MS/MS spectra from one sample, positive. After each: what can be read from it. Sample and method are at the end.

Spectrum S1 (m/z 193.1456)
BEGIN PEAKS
81.0454 <7%> C4H5N2+;
83.0610 <13%> C4H7N2+;
97.0766 <11%> C5H9N2+ (C5H8N2 lost);
109.0763 <12%> C6H9N2+ (C4H8N2 lost);
110.0718 <15%> C5H8N3+ (C5H9N lost);
111.0922 <9%> C6H11N2+ (C4H6N2 lost);
112.0875 <7%> C5H10N3+ (C5H7N lost);
122.0718 <13%>;
123.0919 <8%> C7H11N2+ (C3H6N2 lost);
124.0873 <7%>;
134.0717 <10%>;
135.0916 <13%> C8H11N2+ (C2H6N2 lost);
136.0866 <12%>;
148.0863 <7%>;
150.1025 <24%> C8H12N3+ (C2H5N lost);
151.0975 <24%> C7H11N4+ (C3H6 lost);
152.0817 <6%>;
152.0926 <7%>;
152.1185 <7%> C8H14N3+ (C2H3N lost);
176.0814 <8%>;
176.1178 <21%> C10H14N3+ (NH3 lost);
193.1452 <100%> precursor
END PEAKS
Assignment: Composition C10H17N4+; not identified further. RT 633 s.

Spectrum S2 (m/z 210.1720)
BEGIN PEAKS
83.0611 <22%> C4H7N2+;
85.0766 <70%> C4H9N2+;
97.0766 <36%> C5H9N2+;
98.0719 <19%> C4H8N3+;
99.0921 <35%> C5H11N2+;
109.0764 <32%> C6H9N2+;
110.0719 <46%> C5H8N3+;
111.0920 <77%> C6H11N2+ (C4H9N3 lost);
112.0874 <39%> C5H10N3+ (C5H10N2 lost);
113.1076 <38%> C6H13N2+ (C4H7N3 lost);
114.1031 <24%> C5H12N3+ (C5H8N2 lost);
123.0920 <22%> C7H11N2+ (C3H9N3 lost);
124.0871 <27%>;
125.1078 <23%> C7H13N2+ (C3H7N3 lost);
126.1030 <52%> C6H12N3+ (C4H8N2 lost);
138.1024 <42%> C7H12N3+ (C3H8N2 lost);
150.1026 <32%> C8H12N3+ (C2H8N2 lost);
151.0984 <30%> C7H11N4+ (C3H9N lost);
152.1182 <100%> C8H14N3+ (C2H6N2 lost);
167.1289 <38%> C8H15N4+ (C2H5N lost);
193.1450 <69%> C10H17N4+ (NH3 lost);
210.1716 <60%> precursor
END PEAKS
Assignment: Composition C10H20N5+; not identified further. This ion alone may not settle the call. RT 653 s.

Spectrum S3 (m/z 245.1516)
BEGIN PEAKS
95.0610 <20%> C5H7N2+;
97.0766 <13%> C5H9N2+;
109.0766 <24%> C6H9N2+;
110.0720 <36%> C5H8N3+;
111.0921 <13%> C6H11N2+;
112.0875 <24%> C5H10N3+;
122.0715 <21%>;
134.0716 <16%>;
136.0868 <42%>;
148.0873 <18%> C8H10N3+ (C4H7N3 lost);
151.0976 <22%> C7H11N4+ (C5H6N2 lost);
161.0821 <23%>;
162.1030 <27%> C9H12N3+ (C3H5N3 lost);
163.0981 <28%> C8H11N4+ (C4H6N2 lost);
175.0979 <24%> C9H11N4+ (C3H6N2 lost);
187.0978 <20%> C10H11N4+ (C2H6N2 lost);
202.1093 <27%> C10H12N5+ (C2H5N lost);
203.1299 <24%> C11H15N4+ (CH2N2 lost);
204.1246 <28%> C10H14N5+ (C2H3N lost);
205.1328 <15%> C10H15N5+•;
228.1245 <31%> C12H14N5+ (NH3 lost);
245.1521 <100%> precursor
END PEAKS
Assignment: Composition C12H17N6+; not identified further. This ion alone may not settle the call. RT 677 s.

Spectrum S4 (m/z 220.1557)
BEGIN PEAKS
85.0766 <15%> C4H9N2+;
95.0607 <16%> C5H7N2+;
97.0764 <15%> C5H9N2+;
109.0764 <28%> C6H9N2+;
110.0716 <37%> C5H8N3+;
111.0920 <100%> C6H11N2+;
112.0873 <49%> C5H10N3+;
124.0871 <18%>;
136.0871 <38%>;
137.0824 <24%>;
137.1070 <32%> C8H13N2+ (C3H5N3 lost);
138.1026 <28%> C7H12N3+ (C4H6N2 lost);
149.0825 <13%> C7H9N4+ (C4H9N lost);
161.0826 <21%>;
162.1023 <40%> C9H12N3+ (C2H6N2 lost);
175.0984 <12%> C9H11N4+ (C2H7N lost);
177.1132 <38%>;
178.1073 <18%>;
179.0926 <17%>;
179.1275 <18%>;
203.1296 <34%> C11H15N4+ (NH3 lost);
220.1558 <88%> precursor
END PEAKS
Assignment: Composition C11H18N5+; not identified further. This ion alone may not settle the call. RT 694 s.

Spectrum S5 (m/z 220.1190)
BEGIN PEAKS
85.0766 <26%> C4H9N2+;
95.0608 <27%> C5H7N2+;
97.0766 <30%> C5H9N2+;
109.0764 <41%> C6H9N2+;
110.0717 <73%> C5H8N3+;
111.0920 <100%> C6H11N2+;
112.0875 <53%> C5H10N3+;
122.0716 <28%>;
124.0871 <26%>;
136.0871 <49%>;
137.0823 <50%>;
137.1071 <21%> C8H13N2+ (C2HN3O lost);
138.1030 <37%> C7H12N3+ (C3H2N2O lost);
151.0981 <26%> C7H11N4+ (C3H3NO lost);
161.0809 <36%>;
162.1028 <54%> C9H12N3+ (CH2N2O lost);
177.1137 <44%>;
178.1082 <42%> C8H12N5+ (C2H2O lost);
179.0931 <44%> C8H11N4O+ (C2H3N lost);
179.1295 <30%>;
203.1297 <55%>;
220.1189 <42%> precursor
END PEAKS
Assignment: Composition C10H14N5O+; not identified further. This ion alone may not settle the call. RT 799 s.

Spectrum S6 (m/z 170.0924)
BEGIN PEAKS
82.0659 <3%>;
83.0610 <41%> C4H7N2+ (C3H5NO2 lost);
84.0450 <10%> C4H6NO+ (C3H6N2O lost);
85.0768 <3%>;
87.0558 <4%> C3H7N2O+ (C4H5NO lost);
97.0765 <13%> C5H9N2+ (C2H3NO2 lost);
98.0717 <48%> C4H8N3+ (C3H4O2 lost);
99.0559 <4%>;
99.0919 <6%> C5H11N2+ (C2HNO2 lost);
100.0874 <7%> C4H10N3+ (C3H2O2 lost);
110.0719 <3%>;
111.0557 <5%> C5H7N2O+ (C2H5NO lost);
111.0922 <9%> C6H11N2+ (CHNO2 lost);
112.0877 <3%>;
112.0956 <5%>;
112.1123 <2%>;
124.0871 <100%>;
125.0712 <14%> C6H9N2O+ (CH3NO lost);
128.0820 <6%> C5H10N3O+ (C2H2O lost);
128.9514 <2%>;
142.0974 <7%> C6H12N3O+ (CO lost);
170.0924 <7%> precursor
END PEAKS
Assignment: Likely formula C7H11N3O2 ([M+H]+, ion C7H12N3O2+). RT 805 s.

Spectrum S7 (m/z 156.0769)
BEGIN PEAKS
97.0765 <3%>;
98.0969 <12%>;
110.0717 <100%> C5H8N3+ (CH2O2 lost);
111.0920 <6%>;
113.1076 <3%>;
113.9640 <12%>;
139.1230 <7%>
END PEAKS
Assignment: Likely formula C6H9N3O2 ([M+H]+, ion C6H10N3O2+). RT 847 s.
Possible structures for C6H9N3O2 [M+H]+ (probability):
29% histidine, NC(Cc1c[nH]cn1)C(=O)O
8% 2-(1H-imidazol-5-ylamino)propanoic acid, CC(Nc1cnc[nH]1)C(=O)O
63% other

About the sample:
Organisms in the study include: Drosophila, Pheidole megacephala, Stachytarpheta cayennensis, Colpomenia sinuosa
Acquired on: Q Exactive
Preparation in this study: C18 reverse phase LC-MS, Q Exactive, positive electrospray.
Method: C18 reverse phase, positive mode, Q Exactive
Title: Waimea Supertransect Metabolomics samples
